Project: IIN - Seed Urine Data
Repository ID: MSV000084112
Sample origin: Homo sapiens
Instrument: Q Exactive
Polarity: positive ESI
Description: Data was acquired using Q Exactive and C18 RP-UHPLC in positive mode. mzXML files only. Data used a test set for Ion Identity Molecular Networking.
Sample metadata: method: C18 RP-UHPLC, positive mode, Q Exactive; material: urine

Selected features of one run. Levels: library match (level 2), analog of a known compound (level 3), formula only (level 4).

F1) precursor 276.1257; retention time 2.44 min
91.0542 [10] "C7H7+"
93.0699 [27] "C7H9+"
107.0491 [9] "C7H7O+"
107.0855 [7] "C8H11+"
117.0698 [18] "C9H9+"
121.0647 [27] "C8H9O+"
135.0803 [86] "C9H11O+"
145.0647 [6] "C10H9O+"
153.0910 [18] "C9H13O2+"
163.0753 [100] "C10H11O2+"
181.0858 [80] "C10H13O3+"
199.0964 [44] "C10H15O4+"
259.0995 [43] "C12H19O4S+"
276.1257 [9] "precursor"
Call: Composition C12H22NO4S+; not identified further. Confidence 0.99.

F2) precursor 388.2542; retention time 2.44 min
87.0441 [3]
89.0597 [100] "C4H9O2+ from *CCOCCO"
90.0630 [2]
131.0708 [2]
133.0859 [60] "C6H13O3+ from *CCOCCOCCO"
134.0895 [2]
177.1122 [17] "C8H17O4+ from *CCOCCOCCOCCO"
213.1461 [3]
221.1380 [2]
237.1025 [2]
238.1057 [2]
283.1744 [2]
327.2011 [2]
371.2278 [17] "C16H35O9+"
Call: Octaethylene glycol, OCCOCCOCCOCCOCCOCCOCCOCCO; C16H34O9, [M+NH4]+. No standard was run. Class: Organooxygen compounds. Confidence 0.90.
Possible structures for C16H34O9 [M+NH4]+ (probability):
- Octaethylene glycol, OCCOCCOCCOCCOCCOCCOCCOCCO (0.90)
- not listed (0.10)

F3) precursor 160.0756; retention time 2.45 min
72.0810 [5]
81.0700 [15]
98.0600 [4]
99.0804 [21]
100.0757 [5]
115.0542 [90] "C9H7+"
116.0576 [4]
132.9694 [9]
142.0654 [5] "C10H8N+"
142.0862 [6]
143.0492 [100] "C10H7O+"
144.0526 [6]
150.9801 [5]
160.0758 [62] "precursor"
Call: Composition C10H10NO+; not identified further. Confidence 1.00.

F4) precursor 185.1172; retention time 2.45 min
57.0340 [65] "C3H5O+"
71.0494 [31] "C4H7O+"
79.0544 [37] "C6H7+"
81.0700 [15] "C6H9+"
93.0699 [48] "C7H9+"
97.0648 [28] "C6H9O+"
105.0699 [22] "C8H9+"
107.0855 [100] "C8H11+"
121.1012 [63] "C9H13+"
125.1074 [15]
126.0914 [61]
139.1117 [17] "C9H15O+"
149.0962 [83] "C10H13O+"
167.1067 [46] "C10H15O2+"
Call: Composition C10H17O3+; not identified further. Confidence 0.99.

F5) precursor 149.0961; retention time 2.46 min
55.0183 [12] "C3H3O+"
79.0544 [33] "C6H7+"
84.0445 [4]
86.0601 [12]
91.0542 [9] "C7H7+"
93.0699 [59] "C7H9+"
105.0336 [15] "C7H5O+"
105.0699 [19] "C8H9+"
107.0492 [4] "C7H7O+"
107.0855 [42] "C8H11+"
121.0647 [4] "C8H9O+"
121.1012 [23] "C9H13+"
131.0856 [16] "C10H11+"
149.0962 [100] "precursor"
Call: Composition C10H13O+; not identified further. Confidence 1.00.

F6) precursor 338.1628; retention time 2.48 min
61.0111 [10] "C2H5S+"
69.0702 [30] "C5H9+"
73.0651 [5] "C4H9O+"
85.0286 [4] "C4H5O2+"
87.0264 [3]
97.0648 [12] "C6H9O+"
115.0754 [35] "C6H11O2+"
162.0550 [9] "C9H8NO2+"
175.0788 [100] "C8H15O2S+"
176.0824 [3]
284.1311 [17] "C14H22NO3S+"
302.1415 [8] "C14H24NO4S+"
320.1524 [23] "C14H26NO5S+"
338.1627 [7] "precursor"
Call: Best ion formula, uncertain: C14H28NO6S+. Confidence 0.82.

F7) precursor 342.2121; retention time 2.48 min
85.0285 [17] "C4H5O2+"
87.0441 [44] "C4H7O2+"
89.0597 [100] "C4H9O2+"
100.0756 [12]
113.0597 [70] "C6H9O2+"
131.0703 [8] "C6H11O3+"
133.0859 [96] "C6H13O3+"
135.0804 [5] "C9H11O+"
169.1336 [15]
175.0966 [5] "C8H15O4+"
177.1122 [11] "C8H17O4+"
219.1229 [6]
221.1385 [8] "C10H21O5+"
307.1745 [36] "C14H27O7+"
Call: Likely formula C14H28O8 ([M+NH4]+, ion C14H32NO8+). Class: Organooxygen compounds. Confidence 0.98.

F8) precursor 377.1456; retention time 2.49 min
57.0340 [8] "C3H5O+"
69.0338 [14] "C4H5O+"
71.0131 [3] "C3H3O2+"
71.0494 [5] "C4H7O+"
75.0443 [4] "C3H7O2+"
81.0337 [4] "C5H5O+"
99.0441 [9] "C5H7O2+"
172.0870 [10] "C10H10N3+"
200.0819 [4] "C11H10N3O+"
216.0771 [6] "C11H10N3O2+"
243.0876 [99] "C12H11N4O2+ from *n1c2nc(=O)nc(O)c-2nc2cc(C)c(C)cc21"
244.0916 [7]
359.1352 [5] "C17H19N4O5+"
377.1458 [100] "precursor"
Call: [M+H]+ of Riboflavin (C17H20N4O6); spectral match. Cc1cc2nc3c(O)nc(=O)nc-3n(CC(O)C(O)C(O)CO)c2cc1C. Compound class: Organoheterocyclic compounds / Pteridines and derivatives.

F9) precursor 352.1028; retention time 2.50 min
85.0285 [3]
99.0804 [5] "C6H11O+"
130.0651 [100] "C9H8N+"
131.0686 [4]
141.0182 [6] "C6H5O4+"
144.0807 [5] "C10H10N+"
159.1013 [3]
159.1130 [7]
170.0602 [4]
172.0758 [15] "C11H10NO+"
176.0706 [72] "C10H10NO2+"
218.0811 [6] "C12H12NO3+"
288.0864 [3]
316.0811 [4]
Call: Likely formula C16H17NO8 ([M+H]+, ion C16H18NO8+). Confidence 1.00.
Possible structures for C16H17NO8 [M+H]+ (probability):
- O=C(O)Cc1cn(C2OC(C(=O)O)C(O)C(O)C2O)c2ccccc12 (in silico) (0.19)
- Indolylacetylglucuronide, O=C(Cc1c[nH]c2ccccc12)OC1OC(C(=O)O)C(O)C(O)C1O (0.04)
- not listed (0.77)

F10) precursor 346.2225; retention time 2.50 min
60.0812 [16] "C3H10N+"
81.0700 [25] "C6H9+"
85.0285 [27] "C4H5O2+"
97.1012 [9] "C7H13+"
99.0804 [25] "C6H11O+"
107.0855 [14] "C8H11+"
125.0961 [31] "C8H13O+"
143.1066 [27] "C8H15O2+"
144.1014 [6] "C7H14NO2+"
167.1068 [7] "C10H15O2+"
185.1172 [14] "C10H17O3+"
269.1378 [6] "C14H21O5+"
287.1024 [6]
346.2225 [100] "precursor"
Call: Lipid: CAR 10:1;O2 (C17H31NO6, [M+H]+).

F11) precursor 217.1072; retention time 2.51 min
91.0543 [21] "C7H7+"
93.0699 [69] "C7H9+"
117.0698 [24] "C9H9+"
121.0648 [19] "C8H9O+"
125.0961 [34] "C8H13O+"
135.0804 [89] "C9H11O+"
139.0753 [89] "C8H11O2+"
153.0911 [100] "C9H13O2+"
155.0703 [88] "C8H11O3+"
157.0861 [61] "C8H13O3+"
163.0754 [50] "C10H11O2+"
172.0757 [23]
181.0860 [29] "C10H13O3+"
199.0964 [57] "C10H15O4+"
Call: Composition C10H17O5+; not identified further. Confidence 0.99.

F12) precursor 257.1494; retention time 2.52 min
55.0183 [5] "C3H3O+"
55.0547 [14] "C4H7+"
69.0338 [4] "C4H5O+"
83.0605 [16] "C4H7N2+"
83.0856 [23] "C6H11+"
84.0445 [35] "C4H6NO+"
101.0710 [19] "C4H9N2O+"
111.0804 [73] "C7H11O+"
128.1070 [18] "C7H14NO+"
129.0658 [47] "C5H9N2O2+"
130.0499 [100] "C5H8NO3+"
147.0764 [50] "C5H11N2O3+"
240.1227 [5] "C12H18NO4+"
257.1496 [9] "precursor"
Call: Likely formula C12H20N2O4 ([M+H]+, ion C12H21N2O4+). Class: Carboxylic acids and derivatives. Confidence 0.74.
Possible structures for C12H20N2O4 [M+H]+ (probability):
- N(2)-[(2E)-3-methylhex-2-enoyl]-glutamine, CCCC(C)=CC(=O)NC(CCC(N)=O)C(=O)O (0.17)
- 5-amino-2-(hept-2-enoylamino)-5-oxopentanoic acid, CCCCC=CC(=O)NC(CCC(N)=O)C(=O)O (in silico) (0.06)
- not listed (0.77)

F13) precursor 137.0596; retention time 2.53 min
55.0183 [9] "C3H3O+"
67.0546 [25] "C5H7+"
79.0544 [54] "C6H7+"
81.0337 [12] "C5H5O+"
81.0700 [100] "C6H9+"
91.0542 [32] "C7H7+"
93.0699 [8] "C7H9+"
94.0413 [3]
95.0491 [19] "C6H7O+"
95.0855 [21]
109.0648 [38] "C7H9O+"
109.1011 [4]
119.0491 [6] "C8H7O+"
137.0599 [85] "precursor"
Call: Composition C8H9O2+; not identified further. Confidence 1.00.

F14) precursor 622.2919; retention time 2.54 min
59.0496 [4]
87.0441 [26] "C4H7O2+"
89.0598 [74] "C4H9O2+"
103.0390 [100] "C4H7O3+"
103.0754 [4]
131.0703 [12] "C6H11O3+"
133.0859 [54] "C6H13O3+"
147.0652 [12] "C6H11O4+"
175.0964 [7] "C8H15O4+"
177.1122 [14] "C8H17O4+"
191.0913 [5] "C8H15O5+"
207.1229 [4] "C9H19O5+"
235.1177 [5] "C10H19O6+"
429.2329 [19] "C18H37O11+"
Call: Likely formula C24H44O17 ([M+NH4]+, ion C24H48NO17+). Class: Organooxygen compounds. Confidence 0.97.
Possible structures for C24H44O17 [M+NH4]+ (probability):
- O=C(COCCOCCOCCOCCOCCOCCOCCOCCO)OC1OC(C(=O)O)C(O)C(O)C1O (in silico) (0.14)
- not listed (0.86)

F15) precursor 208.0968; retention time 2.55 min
90.0550 [97] "C3H8NO2+"
91.0542 [100] "C7H7+"
92.0574 [3]
101.0597 [2]
108.0444 [3]
119.0857 [3]
120.0808 [43] "C8H10N+"
147.0805 [4] "C10H11O+"
161.0959 [4]
162.0910 [8] "C10H12NO+"
166.0862 [9] "C9H12NO2+"
189.0898 [3]
190.0845 [3]
208.0965 [3] "precursor"
Call: Likely formula C11H13NO3 ([M+H]+, ion C11H14NO3+). Confidence 0.98.
Possible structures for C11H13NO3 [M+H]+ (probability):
- phenylacetylalanine, CC(NC(=O)Cc1ccccc1)C(=O)O (0.20)
- not listed (0.80)

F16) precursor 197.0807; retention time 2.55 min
61.0401 [34]
69.0702 [19] "C5H9+"
79.0544 [15] "C6H7+"
85.0285 [50] "C4H5O2+"
91.0542 [27] "C7H7+"
95.0492 [16] "C6H7O+"
105.0699 [49] "C8H9+"
109.0648 [23] "C7H9O+"
121.0284 [18] "C7H5O2+"
123.0441 [56] "C7H7O2+"
123.0804 [18] "C8H11O+"
133.0648 [47] "C9H9O+"
137.0598 [100] "C8H9O2+"
151.0755 [44] "C9H11O2+"
Call: Composition C10H13O4+; not identified further. Confidence 1.00.

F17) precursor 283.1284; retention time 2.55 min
57.0339 [4] "C3H5O+"
83.0605 [5] "C4H7N2+"
84.0445 [22] "C4H6NO+"
101.0709 [4] "C4H9N2O+"
109.0648 [100] "C7H9O+"
110.0680 [3]
129.0658 [13] "C5H9N2O2+"
130.0499 [64] "C5H8NO3+"
137.0597 [75] "C8H9O2+"
138.0629 [2]
147.0764 [8] "C5H11N2O3+"
154.0862 [22] "C8H12NO2+"
220.0968 [5]
266.1015 [3] "C13H16NO5+"
Call: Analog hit: a known compound | CC=CC=CC(=O)NC(CCC(N)=O)C(=O)O | [M+H]+ | delta +42.0106 | +C2H2O. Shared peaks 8, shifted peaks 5. Formula C13H18N2O5, [M+H]+. The link is tentative.

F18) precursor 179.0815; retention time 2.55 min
85.0285 [1]
91.0543 [2]
105.0335 [37] "C7H5O+"
105.0698 [2] "C8H9+"
119.0855 [2]
120.0682 [1]
130.0651 [2]
132.0724 [2]
133.0759 [44] "C8H9N2+"
134.0841 [11] "C8H10N2+•"
135.0917 [2] "C8H11N2+"
161.0710 [24] "C9H9N2O+"
162.0913 [3]
179.0815 [100] "precursor"
Call: Composition C9H11N2O2+; not identified further. Confidence 1.00.

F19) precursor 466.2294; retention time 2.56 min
60.0448 [25] "C2H6NO+"
72.0811 [30] "C4H10N+"
85.0286 [8] "C4H5O2+"
114.0662 [49] "C4H8N3O+"
115.0503 [10] "C4H7N2O2+"
157.0610 [11] "C6H9N2O3+"
166.0861 [7] "C9H12NO2+"
174.0875 [7] "C6H12N3O3+"
185.0554 [12] "C7H9N2O4+"
202.0823 [100] "C7H12N3O4+"
219.1381 [6] "C14H19O2+"
256.1287 [8] "C11H18N3O4+"
265.1545 [11] "C14H21N2O3+"
301.1502 [13] "C12H21N4O5+"
Call: Likely formula C21H31N5O7 ([M+H]+, ion C21H32N5O7+). Class: Polypeptides. Confidence 0.97.
Possible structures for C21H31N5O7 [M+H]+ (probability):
- CC(C)C(NC(=O)C(CC(N)=O)NC(=O)C(N)CO)C(=O)NC(Cc1ccccc1)C(=O)O (in silico) (0.22)
- not listed (0.78)

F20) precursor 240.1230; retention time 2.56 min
55.0547 [13] "C4H7+"
79.0544 [34] "C6H7+"
83.0857 [26] "C6H11+"
84.0445 [32] "C4H6NO+"
93.0699 [16] "C7H9+"
107.0491 [24] "C7H7O+"
111.0805 [41] "C7H11O+"
114.0663 [85]
119.0856 [41] "C9H11+"
123.0805 [22] "C8H11O+"
128.1071 [15] "C7H14NO+"
130.0499 [100] "C5H8NO3+"
147.0805 [27] "C10H11O+"
240.1229 [23] "precursor"
Call: Composition C12H18NO4+; not identified further. Class: Carboxylic acids and derivatives. Confidence 1.00.

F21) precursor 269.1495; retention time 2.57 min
84.0445 [42] "C4H6NO+"
95.0855 [60] "C7H11+"
101.0710 [15] "C4H9N2O+"
107.0492 [27] "C7H7O+"
123.0805 [52] "C8H11O+"
129.0657 [22] "C5H9N2O2+"
130.0500 [100] "C5H8NO3+"
140.1071 [17] "C8H14NO+"
147.0765 [27] "C5H11N2O3+"
187.1118 [14]
205.1223 [13]
215.1069 [15]
221.1077 [23]
233.1172 [20]
Call: Likely formula C13H20N2O4 ([M+H]+, ion C13H21N2O4+). Class: Carboxylic acids and derivatives. Confidence 0.93.

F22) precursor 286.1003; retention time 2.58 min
109.0650 [2]
117.0573 [10] "C8H7N+•"
145.0760 [9] "C9H9N2+"
146.0833 [7]
163.0866 [3]
175.0325 [29] "C9H7N2S+"
177.0482 [23] "C9H9N2S+"
193.0431 [100] "C9H9N2OS+"
194.0508 [39] "C9H10N2OS+•"
221.1075 [46] "C15H13N2+"
222.1111 [3]
238.1338 [4]
269.0739 [6] "C15H13N2OS+"
286.1003 [28] "precursor"
Call: Best ion formula, uncertain: C15H16N3OS+. Confidence 0.82.

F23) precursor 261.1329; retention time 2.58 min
69.0702 [25] "C5H9+"
85.0285 [45] "C4H5O2+"
109.0284 [21] "C6H5O2+"
119.0856 [36] "C9H11+"
125.0597 [75] "C7H9O2+"
143.0705 [30] "C7H11O3+"
161.0961 [58] "C11H13O+"
165.0912 [32] "C10H13O2+"
179.1066 [31] "C11H15O2+"
183.1017 [24] "C10H15O3+"
189.0910 [48] "C12H13O2+"
207.1017 [50] "C12H15O3+"
225.1123 [100] "C12H17O4+"
243.1225 [41] "C12H19O5+"
Call: Likely formula C12H20O6 ([M+H]+, ion C12H21O6+). Confidence 0.98.

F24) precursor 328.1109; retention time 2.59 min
72.0810 [15] "C4H10N+"
85.0285 [42] "C4H5O2+"
86.0601 [22] "C4H8NO+"
107.0855 [11] "C8H11+"
121.1012 [7] "C9H13+"
130.0499 [5]
137.0597 [6] "C8H9O2+"
195.0916 [5] "C13H11N2+"
211.0865 [7] "C13H11N2O+"
226.0322 [11] "C13H8NOS+"
237.1021 [27] "C15H13N2O+"
243.0584 [10] "C13H11N2OS+"
280.1440 [56] "C17H18N3O+"
328.1111 [100] "precursor"
Call: Best ion formula, uncertain: C17H18N3O2S+. Confidence 0.57.

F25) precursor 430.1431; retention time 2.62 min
87.0441 [3]
89.0597 [7]
99.0440 [1]
103.0389 [10] "C4H7O3+"
133.0858 [3]
172.0968 [6] "C8H14NO3+"
237.1022 [100] "C15H13N2O+"
238.1055 [6]
263.1177 [6] "C17H15N2O+"
285.0687 [13] "C15H13N2O2S+"
382.1763 [27] "C21H24N3O4+"
383.1798 [3]
430.1431 [33] "precursor"
Call: Likely formula C21H23N3O5S ([M+H]+, ion C21H24N3O5S+). Class: Benzothiazepines. Confidence 0.96.
Possible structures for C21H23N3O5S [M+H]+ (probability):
- O=C(O)COCCN1CCN(C2=Nc3ccc(O)cc3S(=O)c3ccccc32)CC1 (in silico) (0.20)
- not listed (0.80)

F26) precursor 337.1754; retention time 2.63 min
60.0812 [15] "C3H10N+"
85.0285 [83] "C4H5O2+"
94.0651 [50] "C6H8N+"
114.0666 [3]
130.0650 [8] "C9H8N+"
130.0862 [3] "C6H12NO2+"
144.1019 [9] "C7H14NO2+"
148.0757 [71] "C9H10NO+"
176.0706 [63] "C10H10NO2+"
177.0746 [3]
185.0445 [9] "C8H9O5+"
194.0811 [12] "C10H12NO3+"
278.1018 [16] "C14H16NO5+"
337.1754 [100] "precursor"
Call: Likely formula C17H24N2O5 ([M+H]+, ion C17H25N2O5+). Confidence 0.90.
Possible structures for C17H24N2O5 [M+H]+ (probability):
- C[N+](C)(C)CC(CC(=O)[O-])OC(=O)CCC(=O)Nc1ccccc1 (in silico) (0.22)
- not listed (0.78)

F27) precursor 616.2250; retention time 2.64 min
70.0291 [41] "C3H4NO+"
120.0808 [100] "C8H10N+"
127.0502 [25] "C5H7N2O2+"
145.0608 [18] "C5H9N2O3+"
173.0557 [29] "C6H9N2O4+"
176.0707 [12] "C10H10NO2+"
189.1023 [12] "C11H13N2O+"
217.0973 [11] "C12H13N2O2+"
235.1077 [53] "C12H15N2O3+"
263.1022 [10] "C13H15N2O4+"
275.1020 [11] "C14H15N2O4+"
389.1458 [18]
407.1563 [19]
435.1513 [14] "C19H23N4O8+"
Call: Likely formula C28H33N5O11 ([M+H]+, ion C28H34N5O11+). Class: Polypeptides. Confidence 1.00.
Possible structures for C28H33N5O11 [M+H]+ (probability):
- NC(CC(=O)O)C(=O)NCC(=O)NC(CC(=O)O)C(=O)NC(Cc1ccccc1)C(=O)NC(Cc1ccc(O)cc1)C(=O)O (in silico) (0.21)
- not listed (0.79)

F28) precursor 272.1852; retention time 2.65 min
60.0812 [9] "C3H10N+"
83.0856 [10] "C6H11+"
85.0285 [100] "C4H5O2+"
86.0318 [2]
111.0804 [5] "C7H11O+"
129.0909 [1]
144.1019 [2]
213.1121 [23] "C11H17O4+"
214.1155 [1]
272.1853 [52] "precursor"
Call: [M+H]+ of CAR 7:1, C14H25NO4 (rule-based lipid annotation). Double-bond position and branching are not determined.

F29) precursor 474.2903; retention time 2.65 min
59.0496 [6] "C3H7O+"
70.0655 [7]
87.0441 [19] "C4H7O2+"
89.0598 [45] "C4H9O2+"
103.0390 [100] "C4H7O3+"
103.0753 [7] "C5H11O2+"
114.0663 [16]
131.0706 [10] "C6H11O3+"
133.0860 [34] "C6H13O3+"
147.0653 [10] "C6H11O4+"
165.0911 [16] "C10H13O2+"
177.1124 [10] "C8H17O4+"
235.1165 [8] "C10H19O6+"
429.2325 [11] "C18H37O11+"
Call: Likely formula C20H40O11 ([M+NH4]+, ion C20H44NO11+). Confidence 0.94.
Possible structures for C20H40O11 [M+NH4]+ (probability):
- CCOC(=O)COCCOCCOCCOCCOCCOCCOCCOCCO (in silico) (0.19)
- not listed (0.81)

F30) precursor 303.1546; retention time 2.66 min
60.0448 [5] "C2H6NO+"
70.0290 [7] "C3H4NO+"
85.0285 [10] "C4H5O2+"
86.0965 [70] "C5H12N+"
102.0550 [100] "C4H8NO2+"
130.0499 [5] "C5H8NO3+"
132.1019 [15] "C6H14NO2+"
144.0656 [51] "C6H10NO3+"
155.1177 [4]
172.0604 [22] "C7H10NO4+"
201.1235 [4] "C9H17N2O3+"
215.1393 [5] "C10H19N2O3+"
225.1257 [5]
261.1443 [4] "C11H21N2O5+"
Call: Likely formula C13H22N2O6 ([M+H]+, ion C13H23N2O6+). Class: Carboxylic acids and derivatives. Confidence 0.90.

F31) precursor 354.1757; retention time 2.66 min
55.0547 [7] "C4H7+"
69.0337 [2]
69.0702 [2]
83.0856 [16] "C6H11+"
85.0285 [9] "C4H5O2+"
97.1012 [52] "C7H13+"
125.0961 [25] "C8H13O+"
132.0807 [5]
137.0597 [13] "C8H9O2+"
141.0181 [3]
143.1067 [100] "C8H15O2+"
144.1105 [2]
178.0858 [8] "C10H12NO2+"
193.0861 [4]
Call: Likely formula C14H24O9 ([M+NH4]+, ion C14H28NO9+). Confidence 0.97.

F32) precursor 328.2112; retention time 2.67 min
60.0812 [18] "C3H10N+"
79.0544 [12] "C6H7+"
81.0700 [8] "C6H9+"
85.0285 [100] "C4H5O2+"
93.0698 [13] "C7H9+"
107.0855 [41] "C8H11+"
119.0855 [7] "C9H11+"
121.1011 [22] "C9H13+"
144.1019 [6] "C7H14NO2+"
149.0961 [23] "C10H13O+"
167.1066 [10] "C10H15O2+"
251.1275 [6] "C14H19O4+"
253.0792 [10]
328.2115 [82] "precursor"
Call: Lipid: CAR 10:2;O (C17H29NO5, [M+H]+).

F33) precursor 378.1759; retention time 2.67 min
75.0443 [15] "C3H7O2+"
81.0700 [10] "C6H9+"
85.0285 [6] "C4H5O2+"
93.0699 [55] "C7H9+"
107.0855 [10] "C8H11+"
111.0804 [9] "C7H11O+"
121.1011 [100] "C9H13+"
123.1168 [6] "C9H15+"
125.0598 [6] "C7H9O2+"
139.1117 [24] "C9H15O+"
141.0182 [13] "C6H5O4+"
149.0962 [26] "C10H13O+"
167.1067 [87] "C10H15O2+"
185.1170 [14] "C10H17O3+"
Call: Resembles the [M+NH4]+ spectrum of [(2S,3R,4S,5S,6R)-3,4,5-trihydroxy-6-(hydroxymethyl)oxan-2-yl] (2E,6E)-8-hydroxy-2,6-dimethylocta-2,6-dienoate (CC(=CCO)CCC=C(C)C(=O)OC1OC(CO)C(O)C(O)C1O, m/z 364.1966); the precursor differs by +O -H2. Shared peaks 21, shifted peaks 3. Likely C16H24O9, observed as [M+NH4]+. Suggests CH2 oxidized to a carbonyl. Treat the relationship as a lead only.
